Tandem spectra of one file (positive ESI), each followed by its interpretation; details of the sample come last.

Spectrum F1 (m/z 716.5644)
**MAJOR (above 15% of base peak)** 252.2669 [C17H34N+], 264.2672 [C18H34N+], 265.2687, 518.4945, 536.5026 [C34H66NO3+ (loss of C6H12O6)], 537.5004
**MINOR (below 15%)** 184.0692, 189.1136, 253.2736, 272.2569 [C16H34NO2+], 282.2789 [C18H36NO+], 294.7138, 490.4937, 506.4840, 507.5005, 519.4934, 520.5048, 538.5076, 647.4937, 648.4875, 656.4765, 698.5540
Interpretation: Tentative: HexCer 34:1;O3 (C40H77NO9, [M+H]+). Only the total of carbons and double bonds is known. (hexosylceramide). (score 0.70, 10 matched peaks). tR 640 s.

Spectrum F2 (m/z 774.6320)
**MAJOR (above 15% of base peak)** 184.0715, 185.0738
**MINOR (below 15%)** 80.0521, 91.0588, 122.9016, 137.1311 [C10H17+], 186.0803, 199.1282, 232.0607, 264.2964, 267.2682 [C18H35O+], 436.3309, 601.5250, 605.5438 [C39H73O4+ (loss of C5H16NO3P)], 606.5694, 661.6273 [C40H86O4P+ (loss of C4H3NO3)], 662.6097, 676.6114, 716.9323, 731.4936, 772.5982, 772.6561
Interpretation: Level 3: PC O-36:1 | C44H88NO7P | [M+H]+. Only the total of carbons and double bonds is known. tR 562 s.

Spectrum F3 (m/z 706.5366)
**MAJOR (above 15% of base peak)** 184.0715
**MINOR (below 15%)** 86.0969 [C5H12N+], 90.9754, 94.0711, 95.0842 [C7H11+], 109.1000 [C8H13+], 112.1379, 141.0605, 185.0736, 194.1277, 215.9906, 216.1425, 233.1705, 268.1271, 340.2951, 364.2661, 495.2541, 645.4528, 648.4897 [C35H71NO7P+ (loss of C3H6O)], 649.4842, 703.4866, 703.5500
Interpretation: Level 3: PC 30:0 | C38H76NO8P | [M+H]+. Sum composition; the individual chains are not resolved. tR 615 s.

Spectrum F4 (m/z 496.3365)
**MAJOR (above 15% of base peak)** 124.9961, 184.0727
**MINOR (below 15%)** 104.1065 [C5H14NO+], 109.1000 [C8H13+], 110.0927, 125.0118, 185.0815 [C9H13O4+], 185.9886, 202.0986, 265.1341, 285.1793 [C12H30O5P+], 313.1068, 313.2773, 313.3285, 318.8737, 319.0867, 320.8932, 323.0369, 335.9652, 365.1347, 457.3226, 480.3355
Interpretation: Lipid: LPC 16:0 (C24H50NO7P, [M+H]+). Branching and the place of the chain on the backbone are not determined. tR 397 s.

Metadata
Species named by the depositors: Homo sapiens
Mass spectrometer: maXis
Preparation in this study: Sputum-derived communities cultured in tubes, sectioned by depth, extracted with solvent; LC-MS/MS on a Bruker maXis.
Treatment: untreated
Material: sputum culture section
Project: 3D WinCF Tubes
